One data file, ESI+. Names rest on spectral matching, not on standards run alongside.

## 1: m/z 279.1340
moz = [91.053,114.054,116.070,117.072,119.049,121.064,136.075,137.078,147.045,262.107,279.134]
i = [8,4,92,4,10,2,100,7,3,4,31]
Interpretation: Putatively tyrosyl-proline (C14H18N2O4, [M+H]+): C1(C(=O)O)CCCN1C(=O)C(N)Cc1ccc(O)cc1. Class: Organic acids and derivatives > Carboxylic acids and derivatives. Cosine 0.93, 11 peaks. Observed at 41 s.
Assigned peaks: 91.053 C7H7+ benzyl/tropylium | 114.054 C5H8NO2+ | 116.070 C5H10NO2+ | 119.049 C8H7O+ | 121.064 C8H9O+ | 136.075 C8H10NO+ tyrosine immonium | 147.045 C9H7O2+ | 262.107 C14H16NO4+ | 279.134 precursor

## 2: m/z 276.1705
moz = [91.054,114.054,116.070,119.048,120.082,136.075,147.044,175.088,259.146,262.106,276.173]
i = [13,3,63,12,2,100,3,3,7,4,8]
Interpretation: C15H22N3O2+; most likely C15H21N3O2 as [M+H]+. No structure assigned. Class: Carboxylic acids and derivatives. (p = 0.71). Observed at 42 s.
Assigned peaks: 91.054 C7H7+ | 116.070 C5H10NO2+ | 119.048 C8H7O+ | 136.075 C8H10NO+ | 276.173 precursor
Candidates for C15H21N3O2 [M+H]+, with the chance of each: 3-(4-aminobutyl)-6-benzylpiperazine-2,5-dione, NCCCCC1NC(=O)C(Cc2ccccc2)NC1=O 0.22 | CC(C)C1(C)N=C(C(N)Cc2ccc(O)cc2)NC1=O 0.06 | not listed 0.72

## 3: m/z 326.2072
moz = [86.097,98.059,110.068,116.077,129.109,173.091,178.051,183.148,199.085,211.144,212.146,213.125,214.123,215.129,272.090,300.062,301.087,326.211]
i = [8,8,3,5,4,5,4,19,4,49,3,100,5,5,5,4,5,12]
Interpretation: C16H28N3O4+; most likely C16H27N3O4 as [M+H]+. No structure assigned. Class: Polypeptides. (p = 0.92). Observed at 42 s.
Assigned peaks: 86.097 C5H12N+ | 98.059 C5H8NO+ | 173.091 C7H13N2O3+ | 183.148 C10H19N2O+ | 211.144 C11H19N2O2+ | 213.125 C13H15N3+• | 214.123 C14H16NO+
Candidates for C16H27N3O4 [M+H]+, with the chance of each: Ile-Pro-Pro, CCC(C)C(N)C(=O)N1CCCC1C(=O)N1CCCC1C(=O)O 0.47 | Leu-Pro-Pro, CC(C)CC(N)C(=O)N1CCCC1C(=O)N1CCCC1C(=O)O 0.32 | not listed 0.21

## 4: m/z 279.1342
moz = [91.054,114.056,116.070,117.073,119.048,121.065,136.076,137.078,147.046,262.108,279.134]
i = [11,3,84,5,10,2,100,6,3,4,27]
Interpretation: Putatively tyrosyl-proline (C14H18N2O4, [M+H]+): NC(Cc1ccc(O)cc1)C(=O)N1CCCC1C(=O)O. Compound class: Organic acids and derivatives / Carboxylic acids and derivatives. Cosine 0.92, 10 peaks. Observed at 42 s.
Assigned peaks: 91.054 C7H7+ benzyl/tropylium | 114.056 C5H8NO2+ | 116.070 C5H10NO2+ | 119.048 C8H7O+ | 121.065 C8H9O+ | 136.076 C8H10NO+ tyrosine immonium | 262.108 C14H16NO4+ | 279.134 precursor

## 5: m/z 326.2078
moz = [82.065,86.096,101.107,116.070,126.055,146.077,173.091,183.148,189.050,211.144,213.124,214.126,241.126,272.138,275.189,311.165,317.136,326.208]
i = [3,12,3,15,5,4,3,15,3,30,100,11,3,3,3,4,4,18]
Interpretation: C16H28N3O4+; most likely C16H27N3O4 as [M+H]+. No structure assigned. Class: Polypeptides. (p = 0.95). Observed at 44 s.
Assigned peaks: 86.096 C5H12N+ | 116.070 C5H10NO2+ | 126.055 C6H8NO2+ | 183.148 C10H19N2O+ | 211.144 C11H19N2O2+ | 213.124 C10H17N2O3+ | 326.208 precursor
Candidates for C16H27N3O4 [M+H]+, with the chance of each: Ile-Pro-Pro, CCC(C)C(N)C(=O)N1CCCC1C(=O)N1CCCC1C(=O)O 0.47 | Leu-Pro-Pro, CC(C)CC(N)C(=O)N1CCCC1C(=O)N1CCCC1C(=O)O 0.32 | not listed 0.21

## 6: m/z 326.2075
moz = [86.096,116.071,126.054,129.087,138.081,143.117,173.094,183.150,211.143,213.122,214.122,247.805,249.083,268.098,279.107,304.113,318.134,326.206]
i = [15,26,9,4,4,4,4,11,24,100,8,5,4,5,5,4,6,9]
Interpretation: C16H28N3O4+; most likely C16H27N3O4 as [M+H]+. No structure assigned. (p = 0.91). Observed at 45 s.
Assigned peaks: 86.096 C5H12N+ | 116.071 C5H10NO2+ | 126.054 C6H8NO2+ | 143.117 C7H15N2O+ | 183.150 C10H19N2O+ | 211.143 C11H19N2O2+ | 213.122 C10H17N2O3+ | 214.122 C14H16NO+ | 326.206 precursor
Candidates for C16H27N3O4 [M+H]+, with the chance of each: Ile-Pro-Pro, CCC(C)C(N)C(=O)N1CCCC1C(=O)N1CCCC1C(=O)O 0.37 | Leu-Pro-Pro, CC(C)CC(N)C(=O)N1CCCC1C(=O)N1CCCC1C(=O)O 0.30 | not listed 0.33

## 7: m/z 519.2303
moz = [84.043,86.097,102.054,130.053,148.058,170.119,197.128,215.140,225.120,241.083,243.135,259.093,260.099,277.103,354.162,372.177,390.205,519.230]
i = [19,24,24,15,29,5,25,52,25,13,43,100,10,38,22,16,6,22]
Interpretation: C21H35N4O11+; most likely C21H34N4O11 as [M+H]+. No structure assigned. Class: Polypeptides. (p = 0.97). Observed at 45 s.
Assigned peaks: 86.097 C5H12N+ | 102.054 C4H8NO2+ | 130.053 C8H6N2+• | 197.128 C10H17N2O2+ | 215.140 C13H17N3+• | 241.083 C10H13N2O5+ | 259.093 C10H15N2O6+ | 277.103 C10H17N2O7+ | 372.177 C16H26N3O7+ | 519.230 precursor
Candidates for C21H34N4O11 [M+H]+, with the chance of each: CC(C)CC(NC(=O)C(N)CCC(=O)O)C(=O)NC(CCC(=O)O)C(=O)NC(CCC(=O)O)C(=O)O (in silico) 0.15 | not listed 0.85

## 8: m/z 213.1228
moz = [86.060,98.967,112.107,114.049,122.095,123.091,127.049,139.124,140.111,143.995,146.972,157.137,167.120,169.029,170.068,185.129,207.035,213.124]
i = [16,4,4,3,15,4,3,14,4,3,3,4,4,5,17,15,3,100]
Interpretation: Ion formula C10H17N2O3+; adduct and structure open. Class: Carboxylic acids and derivatives. Possibly formed in the source. (p = 0.91). Observed at 46 s.
Assigned peaks: 86.060 C4H8NO+ | 122.095 C8H12N+ | 123.091 C7H11N2+ | 127.049 C5H7N2O2+ | 139.124 C8H15N2+ | 170.068 C7H10N2O3+• | 185.129 C9H17N2O2+ | 213.124 precursor

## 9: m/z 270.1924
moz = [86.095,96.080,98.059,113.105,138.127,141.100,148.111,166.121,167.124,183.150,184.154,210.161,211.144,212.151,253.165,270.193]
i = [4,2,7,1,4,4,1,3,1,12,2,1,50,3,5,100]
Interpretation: C12H24N5O2+; most likely C12H23N5O2 as [M+H]+. No structure assigned. Class: Carboxylic acids and derivatives. (p = 0.96). Observed at 47 s.
Assigned peaks: 138.127 C9H16N+ | 183.150 C10H19N2O+ | 211.144 C11H19N2O2+ | 253.165 C12H21N4O2+ | 270.193 precursor
Candidates for C12H23N5O2 [M+H]+, with the chance of each: cyclo(L-Leu-Arg), CC(C)CC1NC(=O)C(CCCNC(=N)N)NC1=O 0.44 | CCC(C)C1NC(=O)C(CCCNC(=N)N)NC1=O (in silico) 0.07 | not listed 0.49

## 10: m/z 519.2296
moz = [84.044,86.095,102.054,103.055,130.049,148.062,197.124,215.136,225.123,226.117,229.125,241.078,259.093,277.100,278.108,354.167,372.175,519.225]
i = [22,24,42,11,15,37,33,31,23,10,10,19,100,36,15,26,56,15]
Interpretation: C21H35N4O11+; most likely C21H34N4O11 as [M+H]+. No structure assigned. Class: Polypeptides. (p = 0.94). Observed at 47 s.
Assigned peaks: 84.044 C4H6NO+ | 102.054 C4H8NO2+ | 130.049 C5H8NO3+ | 148.062 C8H8N2O+• | 197.124 C5H17N4O4+ | 225.123 C11H17N2O3+ | 226.117 C10H16N3O3+ | 241.078 C5H13N4O7+ | 259.093 C10H15N2O6+ | 372.175 C16H26N3O7+ | 519.225 precursor
Candidates for C21H34N4O11 [M+H]+, with the chance of each: CC(C)CC(NC(=O)C(N)CCC(=O)O)C(=O)NC(CCC(=O)O)C(=O)NC(CCC(=O)O)C(=O)O (in silico) 0.15 | not listed 0.85

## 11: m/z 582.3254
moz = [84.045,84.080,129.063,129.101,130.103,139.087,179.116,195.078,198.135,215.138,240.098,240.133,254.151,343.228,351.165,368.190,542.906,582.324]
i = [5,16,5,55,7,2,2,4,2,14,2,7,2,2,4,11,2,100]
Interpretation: C26H44N7O8+; most likely C26H43N7O8 as [M+H]+. No structure assigned. Class: Polypeptides. (p = 0.96). Observed at 47 s.
Assigned peaks: 84.080 C5H10N+ | 129.101 C6H13N2O+ | 139.087 C7H11N2O+ | 198.135 C8H16N5O+ | 215.138 C10H19N2O3+ | 240.133 C11H18N3O3+ | 351.165 C16H23N4O5+ | 582.324 precursor

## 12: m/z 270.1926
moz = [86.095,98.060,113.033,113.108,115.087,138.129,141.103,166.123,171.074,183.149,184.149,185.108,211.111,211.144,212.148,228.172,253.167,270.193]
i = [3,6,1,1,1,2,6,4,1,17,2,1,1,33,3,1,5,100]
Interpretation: C12H24N5O2+; most likely C12H23N5O2 as [M+H]+. No structure assigned. Class: Carboxylic acids and derivatives. (p = 0.96). Observed at 48 s.
Assigned peaks: 98.060 C5H8NO+ | 141.103 C7H13N2O+ | 166.123 C10H16NO+ | 183.149 C10H19N2O+ | 211.144 C11H19N2O2+ | 253.167 C12H21N4O2+ | 270.193 precursor
Candidates for C12H23N5O2 [M+H]+, with the chance of each: cyclo(L-Leu-Arg), CC(C)CC1NC(=O)C(CCCNC(=N)N)NC1=O 0.44 | CCC(C)C1NC(=O)C(CCCNC(=N)N)NC1=O (in silico) 0.07 | not listed 0.49

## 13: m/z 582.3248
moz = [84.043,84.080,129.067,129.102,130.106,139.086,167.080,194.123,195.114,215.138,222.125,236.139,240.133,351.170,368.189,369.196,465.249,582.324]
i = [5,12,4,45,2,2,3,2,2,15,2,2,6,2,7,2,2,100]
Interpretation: C26H44N7O8+; most likely C26H43N7O8 as [M+H]+. No structure assigned. Class: Polypeptides. (p = 0.96). Observed at 48 s.
Assigned peaks: 84.043 C4H6NO+ | 84.080 C5H10N+ | 129.067 C5H9N2O2+ | 129.102 C6H13N2O+ | 215.138 C10H19N2O3+ | 240.133 C11H18N3O3+ | 368.189 C11H26N7O7+ | 369.196 C13H29N4O8+ | 582.324 precursor

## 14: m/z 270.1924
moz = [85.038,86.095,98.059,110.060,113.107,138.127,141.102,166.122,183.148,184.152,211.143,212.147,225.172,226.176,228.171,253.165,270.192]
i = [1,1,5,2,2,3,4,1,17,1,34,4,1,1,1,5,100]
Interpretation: C12H24N5O2+; most likely C12H23N5O2 as [M+H]+. No structure assigned. Class: Carboxylic acids and derivatives. (p = 0.97). Observed at 48 s.
Assigned peaks: 86.095 C5H12N+ | 98.059 C5H8NO+ | 110.060 C6H8NO+ | 113.107 C6H13N2+ | 138.127 C9H16N+ | 141.102 C7H13N2O+ | 183.148 C10H19N2O+ | 211.143 C11H19N2O2+ | 253.165 C12H21N4O2+ | 270.192 precursor
Candidates for C12H23N5O2 [M+H]+, with the chance of each: cyclo(L-Leu-Arg), CC(C)CC1NC(=O)C(CCCNC(=N)N)NC1=O 0.44 | CCC(C)C1NC(=O)C(CCCNC(=N)N)NC1=O (in silico) 0.07 | not listed 0.49

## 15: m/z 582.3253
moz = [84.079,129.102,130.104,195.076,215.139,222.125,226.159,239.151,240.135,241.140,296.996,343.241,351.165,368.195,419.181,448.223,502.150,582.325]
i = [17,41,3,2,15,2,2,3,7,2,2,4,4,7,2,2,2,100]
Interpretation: C26H44N7O8+; most likely C26H43N7O8 as [M+H]+. No structure assigned. Class: Polypeptides. (p = 0.96). Observed at 49 s.
Assigned peaks: 84.079 C5H10N+ | 129.102 C6H13N2O+ | 215.139 C10H19N2O3+ | 226.159 C16H20N+ | 239.151 C11H19N4O2+ | 240.135 C11H18N3O3+ | 351.165 C16H23N4O5+ | 582.325 precursor

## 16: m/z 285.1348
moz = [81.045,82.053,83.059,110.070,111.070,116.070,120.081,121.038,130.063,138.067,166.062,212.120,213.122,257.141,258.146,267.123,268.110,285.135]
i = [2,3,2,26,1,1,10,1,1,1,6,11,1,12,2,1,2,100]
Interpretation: Ion formula C15H17N4O2+; adduct and structure open. Class: Carboxylic acids and derivatives. (p = 1.00). Observed at 50 s.
Assigned peaks: 81.045 C4H5N2+ | 83.059 C4H7N2+ | 110.070 C5H8N3+ | 116.070 C5H10NO2+ | 120.081 C8H10N+ | 257.141 C14H17N4O+ | 267.123 C15H15N4O+ | 285.135 precursor
Candidates, with the chance of each: CYCLO(-HIS-PHE), O=C1NC(Cc2cnc[nH]2)C(=O)NC1Cc1ccccc1 as [M+H]+ 0.49 | Phe-his, NC(Cc1ccccc1)C(=O)NC(Cc1cnc[nH]1)C(=O)O as [M+H-H2O]+ 0.14 | not listed 0.37

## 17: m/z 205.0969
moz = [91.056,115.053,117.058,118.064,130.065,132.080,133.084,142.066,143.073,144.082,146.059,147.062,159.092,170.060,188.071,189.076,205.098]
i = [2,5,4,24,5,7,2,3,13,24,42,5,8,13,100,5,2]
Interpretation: Tryptophan, C11H12N2O2, [M+H]+, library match (level 2). SMILES c1cccc2c(CC(N)C(=O)O)c[nH]c12. Belongs to Indoles and derivatives. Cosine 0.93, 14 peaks. Observed at 50 s.
Assigned peaks: 115.053 C9H7+ | 118.064 C8H8N+ | 130.065 C9H8N+ indolylmethyl (quinolinium) | 132.080 C9H10N+ | 143.073 C10H9N+• | 146.059 C9H8NO+ | 159.092 C10H11N2+ tryptophan immonium | 170.060 C11H8NO+ | 188.071 C11H10NO2+ | 205.098 precursor

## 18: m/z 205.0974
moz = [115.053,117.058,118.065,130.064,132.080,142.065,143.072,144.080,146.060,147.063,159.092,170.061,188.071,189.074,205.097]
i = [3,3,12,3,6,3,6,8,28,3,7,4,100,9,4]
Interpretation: Putatively Tryptophan (C11H12N2O2, [M+H]+): c12ccccc1c(CC(N)C(=O)O)c[nH]2 The spectrum does not separate it from O=C(O)CNCc1c[nH]c2ccccc12. Compound class: Indoles and derivatives. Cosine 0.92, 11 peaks. Observed at 51 s.
Assigned peaks: 115.053 C9H7+ | 118.065 C8H8N+ | 130.064 C9H8N+ | 132.080 C9H10N+ | 142.065 C10H8N+ | 144.080 C10H10N+ | 146.060 C9H8NO+ | 159.092 C10H11N2+ | 170.061 C11H8NO+ | 188.071 C11H10NO2+ | 205.097 precursor

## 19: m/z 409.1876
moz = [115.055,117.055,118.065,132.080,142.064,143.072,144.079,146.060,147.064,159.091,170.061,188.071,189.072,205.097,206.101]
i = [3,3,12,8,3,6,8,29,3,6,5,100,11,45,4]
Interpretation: Ion formula C22H25N4O4+; adduct and structure open. Class: Indoles and derivatives. (p = 0.99). Observed at 52 s.
Assigned peaks: 118.065 C8H8N+ | 132.080 C9H10N+ | 144.079 C10H10N+ | 146.060 C9H8NO+ | 159.091 C10H11N2+ | 188.071 C11H10NO2+ | 205.097 C11H13N2O2+
Candidates for C11H12N2O2 [2M+H]+, with the chance of each: Tryptophan, NC(Cc1c[nH]c2ccccc12)C(=O)O 0.30 | not listed 0.70

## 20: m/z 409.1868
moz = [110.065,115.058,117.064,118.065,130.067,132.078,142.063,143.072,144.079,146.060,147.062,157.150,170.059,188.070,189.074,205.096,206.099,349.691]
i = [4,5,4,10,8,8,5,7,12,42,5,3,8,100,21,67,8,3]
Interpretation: Ion formula C22H25N4O4+; adduct and structure open. Class: Indoles and derivatives. (p = 0.99). Observed at 54 s.
Assigned peaks: 118.065 C8H8N+ | 144.079 C10H10N+ | 146.060 C9H8NO+ | 170.059 C11H8NO+ | 188.070 C11H10NO2+ | 205.096 C11H13N2O2+

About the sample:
Organism listed for the study: Homo sapiens
Mass spectrometer: maXis
Study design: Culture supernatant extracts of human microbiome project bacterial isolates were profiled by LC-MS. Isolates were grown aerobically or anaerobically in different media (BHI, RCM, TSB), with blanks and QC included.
Extract: SPE, 100% methanol elution
Medium: brain heart infusion broth
Strain: Streptococcus parasanguinis F0449
Setting: aerobic
Material: culture supernatant
Method: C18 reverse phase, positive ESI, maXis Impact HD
Dataset: HMP cultures full set
